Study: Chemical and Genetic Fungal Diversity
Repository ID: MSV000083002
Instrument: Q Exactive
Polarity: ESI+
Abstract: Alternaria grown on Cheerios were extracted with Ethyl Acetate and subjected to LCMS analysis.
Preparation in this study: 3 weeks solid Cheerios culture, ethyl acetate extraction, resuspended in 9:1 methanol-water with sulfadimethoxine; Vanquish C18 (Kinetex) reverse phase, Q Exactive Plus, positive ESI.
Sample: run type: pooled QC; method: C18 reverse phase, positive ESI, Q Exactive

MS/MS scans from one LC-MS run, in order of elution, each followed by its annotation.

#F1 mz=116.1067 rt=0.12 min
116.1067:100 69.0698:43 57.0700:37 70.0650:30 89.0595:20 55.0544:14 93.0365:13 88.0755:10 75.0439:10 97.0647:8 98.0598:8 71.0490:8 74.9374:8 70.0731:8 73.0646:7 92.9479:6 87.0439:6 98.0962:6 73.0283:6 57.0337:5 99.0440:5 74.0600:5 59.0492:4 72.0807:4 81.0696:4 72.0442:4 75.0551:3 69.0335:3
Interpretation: The ion is C6H14NO+. Estimated probability 1.00.
Peaks:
  55.0544 C4H7+ loss of C2H7NO
  57.0337 C3H5O+ loss of C3H9N
  57.0700 C4H9+ loss of C2H5NO
  59.0492 C3H7O+ loss of C3H7N
  69.0698 C5H9+ loss of CH5NO
  70.0650 C4H8N+ loss of C2H6O
  71.0490 C4H7O+ loss of C2H7N
  72.0442 C3H6NO+ loss of C3H8
  72.0807 C4H10N+ loss of C2H4O
  73.0646 C4H9O+ loss of C2H5N
  74.0600 C3H8NO+ loss of C3H6
  81.0696 C6H9+ loss of H2O + NH3
  88.0755 C4H10NO+ loss of C2H4
  98.0962 C6H12N+ loss of H2O
  116.1067 C6H14NO+ (precursor)

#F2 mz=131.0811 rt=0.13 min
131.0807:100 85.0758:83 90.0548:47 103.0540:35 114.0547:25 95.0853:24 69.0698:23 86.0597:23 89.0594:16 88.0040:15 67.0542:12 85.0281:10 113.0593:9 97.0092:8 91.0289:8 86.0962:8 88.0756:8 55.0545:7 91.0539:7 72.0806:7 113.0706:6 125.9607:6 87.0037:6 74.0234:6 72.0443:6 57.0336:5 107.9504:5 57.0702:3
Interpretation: The ion is C5H11N2O2+. Estimated probability 1.00.
Peaks:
  55.0545 C4H7+ loss of CH4N2O2
  57.0336 C3H5O+ loss of C2H6N2O
  57.0702 C4H9+ loss of CH2N2O2
  72.0443 C3H6NO+ loss of C2H5NO
  72.0806 C4H10N+ loss of CHNO2
  74.0234 C2H4NO2+ loss of C3H7N
  85.0281 C4H5O2+ loss of CH6N2
  85.0758 C4H9N2+ loss of CH2O2
  86.0597 C4H8NO+ loss of CH3NO
  88.0756 C4H10NO+ loss of HNCO
  89.0594 C4H9O2+ loss of CH2N2
  90.0548 C3H8NO2+ loss of C2H3N
  113.0706 C5H9N2O+ loss of H2O
  114.0547 C5H8NO2+ loss of NH3
  131.0807 C5H11N2O2+ (precursor)

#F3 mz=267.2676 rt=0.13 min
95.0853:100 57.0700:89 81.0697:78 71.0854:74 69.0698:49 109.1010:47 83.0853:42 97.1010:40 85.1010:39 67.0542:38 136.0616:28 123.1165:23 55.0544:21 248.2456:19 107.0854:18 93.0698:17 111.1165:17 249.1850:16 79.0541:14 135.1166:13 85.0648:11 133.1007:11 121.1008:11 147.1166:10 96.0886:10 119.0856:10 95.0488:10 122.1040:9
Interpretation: C18H35O+; most likely C18H34O as [M+H]+. No structure assigned. Estimated probability 0.70.
Chance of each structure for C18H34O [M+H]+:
  0.05 octadec-1-yn-3-ol, C#CC(O)CCCCCCCCCCCCCCC
  0.05 octadec-1-en-5-one, C=CCCC(=O)CCCCCCCCCCCCC
  0.04 octadec-17-en-6-one, C=CCCCCCCCCCCC(=O)CCCCC
  0.86 something else
Peaks:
  55.0544 C4H7+
  57.0700 C4H9+
  67.0542 C5H7+
  69.0698 C5H9+
  71.0854 C5H11+
  79.0541 C6H7+
  81.0697 C6H9+
  83.0853 C6H11+
  85.0648 C5H9O+
  85.1010 C6H13+
  93.0698 C7H9+
  95.0853 C7H11+
  97.1010 C7H13+
  107.0854 C8H11+
  109.1010 C8H13+
  111.1165 C8H15+
  121.1008 C9H13+
  123.1165 C9H15+
  135.1166 C10H15+

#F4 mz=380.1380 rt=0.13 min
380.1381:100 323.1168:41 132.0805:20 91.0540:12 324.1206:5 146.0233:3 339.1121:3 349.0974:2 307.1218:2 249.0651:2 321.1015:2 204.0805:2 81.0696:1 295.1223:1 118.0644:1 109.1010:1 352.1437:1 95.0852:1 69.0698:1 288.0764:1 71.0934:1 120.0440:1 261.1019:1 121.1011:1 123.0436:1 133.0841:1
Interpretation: Level 3: C24H17N3O2 | [M+H]+ | Benzomalvin B or isomer | CN1C(=O)c2ccccc2-n2c(nc3ccccc3c2=O)C1=Cc1ccccc1.
Peaks:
  91.0540 C7H7+
  118.0644 C8H8N+
  120.0440 C7H6NO+
  132.0805 C9H10N+
  204.0805 C15H10N+
  249.0651 C15H9N2O2+
  261.1019 C17H13N2O+
  288.0764 C17H10N3O2+ loss of C7H8
  295.1223 C21H15N2+ loss of C3H3NO2
  307.1218 C22H15N2+ loss of C2H3NO2
  321.1015 C22H13N2O+ loss of C2H5NO
  323.1168 C22H15N2O+ loss of C2H3NO
  339.1121 C22H15N2O2+ loss of C2H3N
  349.0974 C23H13N2O2+ loss of CH5N
  380.1381 C24H18N3O2+ (precursor)

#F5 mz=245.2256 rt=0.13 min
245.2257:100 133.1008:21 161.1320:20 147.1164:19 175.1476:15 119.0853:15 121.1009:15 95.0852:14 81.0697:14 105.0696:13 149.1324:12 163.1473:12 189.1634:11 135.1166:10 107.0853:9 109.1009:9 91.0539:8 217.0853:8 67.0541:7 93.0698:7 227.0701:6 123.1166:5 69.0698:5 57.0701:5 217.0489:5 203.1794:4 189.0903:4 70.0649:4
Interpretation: Level 4: C18H29+.
Peaks:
  57.0701 C4H9+
  67.0541 C5H7+
  69.0698 C5H9+
  81.0697 C6H9+
  91.0539 C7H7+
  93.0698 C7H9+
  95.0852 C7H11+
  105.0696 C8H9+
  107.0853 C8H11+
  109.1009 C8H13+
  119.0853 C9H11+
  121.1009 C9H13+
  123.1166 C9H15+
  133.1008 C10H13+
  135.1166 C10H15+
  147.1164 C11H15+ loss of C7H14
  149.1324 C11H17+ loss of C7H12
  161.1320 C12H17+ loss of C6H12
  163.1473 C12H19+ loss of C6H10
  175.1476 C13H19+ loss of C5H10
  189.1634 C14H21+ loss of C4H8
  203.1794 C15H23+ loss of C3H6
  245.2257 C18H29+ (precursor)

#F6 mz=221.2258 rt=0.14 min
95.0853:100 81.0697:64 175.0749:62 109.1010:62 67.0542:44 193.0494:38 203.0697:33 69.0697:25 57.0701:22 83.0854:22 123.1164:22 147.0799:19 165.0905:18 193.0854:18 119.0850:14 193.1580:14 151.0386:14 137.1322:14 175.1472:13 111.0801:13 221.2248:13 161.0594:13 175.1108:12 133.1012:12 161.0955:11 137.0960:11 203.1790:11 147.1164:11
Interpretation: The ion is C16H29+. Estimated probability 0.99.
Chance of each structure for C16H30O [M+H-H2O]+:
  0.05 hexadeca-1,3-dien-6-ol, C=CC=CCC(O)CCCCCCCCCC
  0.95 something else
Peaks:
  57.0701 C4H9+
  67.0542 C5H7+
  69.0697 C5H9+
  81.0697 C6H9+
  83.0854 C6H11+
  95.0853 C7H11+
  109.1010 C8H13+
  123.1164 C9H15+ loss of C7H14
  137.1322 C10H17+ loss of C6H12
  221.2248 C16H29+ (precursor)

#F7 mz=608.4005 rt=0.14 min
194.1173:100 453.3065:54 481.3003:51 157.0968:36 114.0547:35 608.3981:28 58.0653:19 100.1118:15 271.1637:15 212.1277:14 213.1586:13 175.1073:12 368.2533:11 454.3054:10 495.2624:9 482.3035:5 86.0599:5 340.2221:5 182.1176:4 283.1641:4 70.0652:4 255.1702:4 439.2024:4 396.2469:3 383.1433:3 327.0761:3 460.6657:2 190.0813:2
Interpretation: C31H54N5O7+; most likely C31H53N5O7 as [M+H]+. No structure assigned. Estimated probability 0.99.
Chance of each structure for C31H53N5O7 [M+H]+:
  0.07 CCC(C)C1NC(=O)C2CCCN2C(=O)C(C(C)CC)OC(=O)CCNC(=O)C(C)N(C)C(=O)C(C(C)CC)N(C)C1=O
  0.06 CCC(C)C1N=C(O)C2CCCN2C(=O)C(CC(C)C)OC(=O)CCN=C(O)C(C)N(C)C(=O)C(C(C)CC)N(C)C1=O
  0.87 something else
Peaks:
  58.0653 C3H8N+
  86.0599 C4H8NO+
  100.1118 C6H14N+
  114.0547 C5H8NO2+
  157.0968 C7H13N2O2+
  175.1073 C7H15N2O3+
  182.1176 C10H16NO2+
  194.1173 C11H16NO2+
  212.1277 C11H18NO3+
  213.1586 C11H21N2O2+
  271.1637 C13H23N2O4+
  340.2221 C17H30N3O4+
  368.2533 C19H34N3O4+
  453.3065 C23H41N4O5+
  481.3003 C24H41N4O6+
  608.3981 C31H54N5O7+ (precursor)

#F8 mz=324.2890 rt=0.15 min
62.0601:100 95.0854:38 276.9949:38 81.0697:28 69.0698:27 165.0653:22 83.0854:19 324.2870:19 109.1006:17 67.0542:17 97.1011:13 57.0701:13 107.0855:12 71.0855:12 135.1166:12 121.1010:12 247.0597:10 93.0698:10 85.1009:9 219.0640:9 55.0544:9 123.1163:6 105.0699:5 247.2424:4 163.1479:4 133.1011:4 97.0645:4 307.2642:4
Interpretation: [M+H]+ of NAE 18:2, C20H37NO2 (rule-based lipid annotation). Double-bond position and branching are not determined.
Peaks:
  55.0544 C4H7+
  57.0701 C4H9+
  62.0601 C2H8NO+
  67.0542 C5H7+
  69.0698 C5H9+
  71.0855 C5H11+
  81.0697 C6H9+
  83.0854 C6H11+
  85.1009 C6H13+
  93.0698 C7H9+
  95.0854 C7H11+
  97.0645 C6H9O+
  97.1011 C7H13+
  105.0699 C8H9+
  107.0855 C8H11+
  109.1006 C8H13+
  121.1010 C9H13+
  123.1163 C9H15+
  133.1011 C10H13+
  135.1166 C10H15+
  163.1479 C12H19+
  247.2424 C18H31+ loss of C2H7NO2
  324.2870 C20H38NO2+ (precursor)

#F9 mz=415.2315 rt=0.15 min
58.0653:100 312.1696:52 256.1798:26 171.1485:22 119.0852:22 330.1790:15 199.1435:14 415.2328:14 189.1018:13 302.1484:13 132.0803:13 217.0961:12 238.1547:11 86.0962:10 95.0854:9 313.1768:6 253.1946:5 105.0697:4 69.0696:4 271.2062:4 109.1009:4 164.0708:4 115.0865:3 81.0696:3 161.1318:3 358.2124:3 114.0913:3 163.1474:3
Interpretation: Tentative: Tentoxin (C22H30N4O4, [M+H]+), CC(C)CC1NC(=O)C(C)N(C)C(=O)CNC(=O)C(=Cc2ccccc2)N(C)C1=O, or a close isomer.
Peaks:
  58.0653 C3H8N+
  69.0696 C5H9+
  86.0962 C5H12N+
  114.0913 C6H12NO+
  115.0865 C5H11N2O+
  132.0803 C9H10N+
  171.1485 C9H19N2O+
  189.1018 C11H13N2O+
  199.1435 C10H19N2O2+
  217.0961 C12H13N2O2+
  238.1547 C12H20N3O2+
  256.1798 C16H22N3+
  312.1696 C18H22N3O2+
  358.2124 C20H28N3O3+ loss of C2H3NO
  415.2328 C22H31N4O4+ (precursor)

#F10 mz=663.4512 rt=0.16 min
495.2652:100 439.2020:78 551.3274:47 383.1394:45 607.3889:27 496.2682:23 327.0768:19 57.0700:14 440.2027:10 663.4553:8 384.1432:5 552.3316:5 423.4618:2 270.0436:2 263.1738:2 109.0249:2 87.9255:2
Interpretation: Tris(2,4-di-tert-butylphenyl)phosphate, C42H63O4P, [M+H]+, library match (level 2). SMILES CC(C)(C)c1ccc(OP(=O)(Oc2ccc(C(C)(C)C)cc2C(C)(C)C)Oc2ccc(C(C)(C)C)cc2C(C)(C)C)c(C(C)(C)C)c1.
Peaks:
  327.0768 C18H16O4P+
  383.1394 C22H24O4P+
  439.2020 C26H32O4P+
  495.2652 C30H40O4P+
  551.3274 C34H48O4P+
  607.3889 C38H56O4P+ loss of C4H8
  663.4553 C42H64O4P+ (precursor)

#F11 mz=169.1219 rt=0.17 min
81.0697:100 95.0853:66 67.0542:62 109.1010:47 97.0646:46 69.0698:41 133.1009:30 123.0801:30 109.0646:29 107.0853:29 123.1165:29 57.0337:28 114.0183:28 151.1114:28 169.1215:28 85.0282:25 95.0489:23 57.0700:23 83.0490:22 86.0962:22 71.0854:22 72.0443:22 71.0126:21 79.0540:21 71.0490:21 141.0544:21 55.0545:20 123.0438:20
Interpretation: Precursor ion composition C10H17O2+; no structure assigned.
Peaks:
  55.0545 C4H7+
  57.0337 C3H5O+
  57.0700 C4H9+
  67.0542 C5H7+
  69.0698 C5H9+
  71.0126 C3H3O2+ loss of C7H14
  71.0490 C4H7O+ loss of C6H10O
  71.0854 C5H11+ loss of C5H6O2
  79.0540 C6H7+ loss of C4H10O2
  81.0697 C6H9+ loss of C4H8O2
  83.0490 C5H7O+ loss of C5H10O
  85.0282 C4H5O2+ loss of C6H12
  95.0489 C6H7O+ loss of C4H10O
  95.0853 C7H11+ loss of C3H6O2
  97.0646 C6H9O+ loss of C4H8O
  107.0853 C8H11+ loss of C2H6O2
  109.0646 C7H9O+ loss of C3H8O
  109.1010 C8H13+ loss of C2H4O2
  123.0801 C8H11O+ loss of C2H6O
  123.1165 C9H15+ loss of CH2O2
  133.1009 C10H13+ loss of 2 H2O
  151.1114 C10H15O+ loss of H2O
  169.1215 C10H17O2+ (precursor)

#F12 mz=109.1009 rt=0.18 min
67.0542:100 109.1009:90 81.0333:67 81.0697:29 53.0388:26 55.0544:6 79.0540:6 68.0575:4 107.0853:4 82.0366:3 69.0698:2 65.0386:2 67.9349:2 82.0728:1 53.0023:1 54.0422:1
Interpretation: The ion is C8H13+. Estimated probability 1.00.
Peaks:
  53.0388 C4H5+ loss of C4H8
  55.0544 C4H7+ loss of C4H6
  67.0542 C5H7+ loss of C3H6
  79.0540 C6H7+ loss of C2H6
  81.0697 C6H9+ loss of C2H4
  109.1009 C8H13+ (precursor)

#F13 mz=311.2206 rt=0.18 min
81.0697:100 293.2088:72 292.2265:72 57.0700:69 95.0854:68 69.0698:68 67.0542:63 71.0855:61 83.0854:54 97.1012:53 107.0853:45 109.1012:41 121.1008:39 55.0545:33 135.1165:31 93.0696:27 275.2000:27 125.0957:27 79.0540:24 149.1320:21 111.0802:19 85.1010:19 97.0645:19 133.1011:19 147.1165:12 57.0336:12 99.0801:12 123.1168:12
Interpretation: The ion is C18H31O4+. Estimated probability 1.00.
Peaks:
  55.0545 C4H7+
  57.0336 C3H5O+
  57.0700 C4H9+
  67.0542 C5H7+
  69.0698 C5H9+
  71.0855 C5H11+
  79.0540 C6H7+
  81.0697 C6H9+
  83.0854 C6H11+
  85.1010 C6H13+
  93.0696 C7H9+
  95.0854 C7H11+
  97.0645 C6H9O+
  97.1012 C7H13+
  99.0801 C6H11O+
  107.0853 C8H11+
  109.1012 C8H13+
  111.0802 C7H11O+
  121.1008 C9H13+
  123.1168 C9H15+
  125.0957 C8H13O+
  133.1011 C10H13+
  135.1165 C10H15+
  147.1165 C11H15+
  149.1320 C11H17+
  275.2000 C18H27O2+ loss of 2 H2O

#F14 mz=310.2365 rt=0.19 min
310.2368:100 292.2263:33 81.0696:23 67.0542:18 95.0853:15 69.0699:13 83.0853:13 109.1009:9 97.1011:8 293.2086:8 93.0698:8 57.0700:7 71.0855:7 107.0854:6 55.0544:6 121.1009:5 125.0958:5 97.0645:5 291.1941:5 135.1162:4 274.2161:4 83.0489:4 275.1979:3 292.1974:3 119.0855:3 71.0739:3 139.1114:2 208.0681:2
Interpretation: The ion is C18H32NO3+. Estimated probability 1.00.
Peaks:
  55.0544 C4H7+
  57.0700 C4H9+
  67.0542 C5H7+
  69.0699 C5H9+
  71.0855 C5H11+
  81.0696 C6H9+
  83.0489 C5H7O+
  83.0853 C6H11+
  93.0698 C7H9+
  95.0853 C7H11+
  97.0645 C6H9O+
  97.1011 C7H13+
  107.0854 C8H11+
  109.1009 C8H13+
  119.0855 C9H11+
  121.1009 C9H13+
  125.0958 C8H13O+
  135.1162 C10H15+
  139.1114 C9H15O+
  274.2161 C18H28NO+ loss of 2 H2O
  292.2263 C18H30NO2+ loss of H2O
  310.2368 C18H32NO3+ (precursor)

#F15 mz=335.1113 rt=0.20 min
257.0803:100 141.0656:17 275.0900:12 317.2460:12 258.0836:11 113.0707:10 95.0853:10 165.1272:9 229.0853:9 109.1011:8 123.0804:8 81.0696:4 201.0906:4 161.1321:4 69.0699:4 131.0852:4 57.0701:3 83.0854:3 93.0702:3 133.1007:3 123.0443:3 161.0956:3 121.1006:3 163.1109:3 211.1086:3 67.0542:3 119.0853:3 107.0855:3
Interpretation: C17H19O7+; most likely C17H18O7 as [M+H]+. No structure assigned. Estimated probability 0.95.
Peaks:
  81.0696 C6H9+
  95.0853 C7H11+
  109.1011 C8H13+
  123.0804 C8H11O+
  229.0853 C14H13O3+
  257.0803 C15H13O4+ loss of C2H6O3
  275.0900 C15H15O5+ loss of C2H4O2

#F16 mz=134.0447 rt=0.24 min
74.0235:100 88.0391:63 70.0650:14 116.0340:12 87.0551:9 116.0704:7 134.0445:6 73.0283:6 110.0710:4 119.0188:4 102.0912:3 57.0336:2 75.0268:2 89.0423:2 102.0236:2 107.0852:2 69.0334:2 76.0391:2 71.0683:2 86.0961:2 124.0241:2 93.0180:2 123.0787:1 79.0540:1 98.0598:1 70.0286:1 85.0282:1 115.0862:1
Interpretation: [M+H]+ of C4H7NO4: Aspartic acid, NC(CC(=O)O)C(=O)O. Estimated probability 0.95.
Chance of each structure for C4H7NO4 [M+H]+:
  0.95 Aspartic acid, NC(CC(=O)O)C(=O)O
  0.05 something else
Peaks:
  73.0283 C3H5O2+ loss of CH3NO2
  74.0235 C2H4NO2+ loss of C2H4O2
  88.0391 C3H6NO2+ loss of CH2O2
  116.0340 C4H6NO3+ loss of H2O
  134.0445 C4H8NO4+ (precursor)

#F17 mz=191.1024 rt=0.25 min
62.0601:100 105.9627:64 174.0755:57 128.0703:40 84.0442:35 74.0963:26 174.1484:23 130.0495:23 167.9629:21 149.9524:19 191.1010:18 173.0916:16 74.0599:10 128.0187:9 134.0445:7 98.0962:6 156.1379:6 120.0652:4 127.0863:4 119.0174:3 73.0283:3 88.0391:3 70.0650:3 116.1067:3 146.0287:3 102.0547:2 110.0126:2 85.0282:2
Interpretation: C7H15N2O4+; most likely C7H14N2O4 as [M+H]+. No structure assigned. Likely class: Carboxylic acids and derivatives. Estimated probability 0.98.
Chance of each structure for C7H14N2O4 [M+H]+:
  0.23 n5-(2-hydroxyethyl)-l-glutamine, NC(CCC(=O)NCCO)C(=O)O
  0.09 2-amino-5-(2-aminoethoxy)-5-oxopentanoic acid, NCCOC(=O)CCC(N)C(=O)O
  0.68 something else
Peaks:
  62.0601 C2H8NO+
  74.0599 C3H8NO+
  74.0963 C4H12N+
  84.0442 C4H6NO+
  98.0962 C6H12N+ loss of CH3NO4
  120.0652 C4H10NO3+ loss of C3H5NO
  127.0863 C6H11N2O+ loss of CH2O2 + H2O
  128.0703 C6H10NO2+ loss of CH5NO2
  130.0495 C5H8NO3+ loss of C2H7NO
  134.0445 C4H8NO4+ loss of C3H7N
  173.0916 C7H13N2O3+ loss of H2O
  174.0755 C7H12NO4+ loss of NH3
  191.1010 C7H15N2O4+ (precursor)

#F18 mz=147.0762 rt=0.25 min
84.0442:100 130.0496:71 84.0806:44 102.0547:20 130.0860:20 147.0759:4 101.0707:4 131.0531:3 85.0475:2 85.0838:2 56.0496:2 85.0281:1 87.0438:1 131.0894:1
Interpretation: Level 2: Glutamine | C5H10N2O3 | [M+H]+ | N=C(O)CCC(N)C(=O)O.
Peaks:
  56.0496 C3H6N+ loss of C2H5NO3
  84.0442 C4H6NO+ loss of CH5NO2
  85.0281 C4H5O2+ loss of CH6N2O
  101.0707 C4H9N2O+ loss of CH2O2
  102.0547 C4H8NO2+ loss of CH3NO
  130.0496 C5H8NO3+ loss of NH3
  147.0759 C5H11N2O3+ (precursor)

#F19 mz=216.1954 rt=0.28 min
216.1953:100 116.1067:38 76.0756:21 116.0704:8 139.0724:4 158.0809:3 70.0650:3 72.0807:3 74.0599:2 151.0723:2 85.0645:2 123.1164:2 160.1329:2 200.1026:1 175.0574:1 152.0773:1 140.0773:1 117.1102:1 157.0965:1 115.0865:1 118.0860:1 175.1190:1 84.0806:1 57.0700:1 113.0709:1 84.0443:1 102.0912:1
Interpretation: C12H26NO2+; most likely C12H25NO2 as [M+H]+. No structure assigned. Estimated probability 0.98.
Chance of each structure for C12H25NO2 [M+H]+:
  0.11 1-(2-hydroxypropyl)-2,2,6,6-tetramethylpiperidin-4-ol, CC(O)CN1C(C)(C)CC(O)CC1(C)C
  0.08 1-(3-hydroxypropyl)-2,2,6,6-tetramethylpiperidin-4-ol, CC1(C)CC(O)CC(C)(C)N1CCCO (in silico)
  0.81 something else
Peaks:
  70.0650 C4H8N+
  72.0807 C4H10N+
  74.0599 C3H8NO+
  76.0756 C3H10NO+
  85.0645 C5H9O+
  116.0704 C5H10NO2+
  116.1067 C6H14NO+
  123.1164 C9H15+ loss of C3H11NO2
  160.1329 C8H18NO2+ loss of C4H8
  216.1953 C12H26NO2+ (precursor)

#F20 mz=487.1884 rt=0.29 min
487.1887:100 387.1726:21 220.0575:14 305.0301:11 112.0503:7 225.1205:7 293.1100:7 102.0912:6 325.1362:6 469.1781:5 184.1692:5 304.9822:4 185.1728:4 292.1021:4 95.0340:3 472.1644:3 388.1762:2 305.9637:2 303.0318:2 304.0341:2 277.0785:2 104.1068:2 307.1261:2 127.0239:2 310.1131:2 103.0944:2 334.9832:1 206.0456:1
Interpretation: C19H32N2NaO11+; most likely C19H32N2O11 as [M+Na]+. No structure assigned. Estimated probability 0.93.
Peaks:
  95.0340 C2H7O4+
  102.0912 C5H12NO+
  104.1068 C5H14NO+
  127.0239 C2H7O6+
  184.1692 C11H22NO+
  220.0575 C9H11NNaO4+
  225.1205 C9H18N2NaO3+
  277.0785 C11H14N2NaO5+
  292.1021 C11H18NO8+
  293.1100 C12H18N2NaO5+
  303.0318 C9H12NaO10+
  307.1261 C13H20N2NaO5+
  310.1131 C11H20NO9+
  325.1362 C13H22N2NaO6+
  387.1726 C15H28N2NaO8+
  469.1781 C19H30N2NaO10+ loss of H2O
  472.1644 C18H29N2NaO11+•
  487.1887 C19H32N2NaO11+ (precursor)

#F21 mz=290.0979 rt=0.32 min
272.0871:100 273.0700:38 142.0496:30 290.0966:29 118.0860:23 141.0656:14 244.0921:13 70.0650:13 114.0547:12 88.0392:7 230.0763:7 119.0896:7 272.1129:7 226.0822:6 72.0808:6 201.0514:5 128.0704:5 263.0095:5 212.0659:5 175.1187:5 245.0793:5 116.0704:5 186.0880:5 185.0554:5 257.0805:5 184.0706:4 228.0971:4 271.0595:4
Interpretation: The ion is C10H16N3O7+. Estimated probability 0.98.
Peaks:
  70.0650 C4H8N+
  72.0808 C4H10N+
  88.0392 C3H6NO2+
  114.0547 C5H8NO2+
  116.0704 C5H10NO2+
  118.0860 C5H12NO2+
  128.0704 C6H10NO2+
  141.0656 C6H9N2O2+
  142.0496 C6H8NO3+
  184.0706 C7H10N3O3+
  185.0554 C7H9N2O4+
  212.0659 C8H10N3O4+ loss of C2H6O3
  226.0822 C9H12N3O4+ loss of CH2O2 + H2O
  230.0763 C8H12N3O5+ loss of C2H4O2
  244.0921 C9H14N3O5+ loss of CH2O2
  272.0871 C10H14N3O6+ loss of H2O
  290.0966 C10H16N3O7+ (precursor)

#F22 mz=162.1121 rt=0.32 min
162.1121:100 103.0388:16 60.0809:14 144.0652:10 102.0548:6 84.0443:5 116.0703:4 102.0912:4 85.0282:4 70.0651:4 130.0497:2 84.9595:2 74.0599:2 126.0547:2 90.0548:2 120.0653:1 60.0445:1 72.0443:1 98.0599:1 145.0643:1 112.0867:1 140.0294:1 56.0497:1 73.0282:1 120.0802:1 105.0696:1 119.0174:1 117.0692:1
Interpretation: The ion is C7H16NO3+. Estimated probability 1.00.
Peaks:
  56.0497 C3H6N+
  60.0445 C2H6NO+
  60.0809 C3H10N+
  70.0651 C4H8N+ loss of C3H8O3
  72.0443 C3H6NO+ loss of C4H10O2
  73.0282 C3H5O2+ loss of C4H11NO
  74.0599 C3H8NO+ loss of C4H8O2
  84.0443 C4H6NO+ loss of C3H10O2
  85.0282 C4H5O2+ loss of C3H11NO
  90.0548 C3H8NO2+ loss of C4H8O
  98.0599 C5H8NO+ loss of C2H8O2
  102.0548 C4H8NO2+ loss of C3H8O
  102.0912 C5H12NO+ loss of C2H4O2
  103.0388 C4H7O3+ loss of C3H9N
  116.0703 C5H10NO2+ loss of C2H6O
  120.0653 C4H10NO3+ loss of C3H6
  162.1121 C7H16NO3+ (precursor)
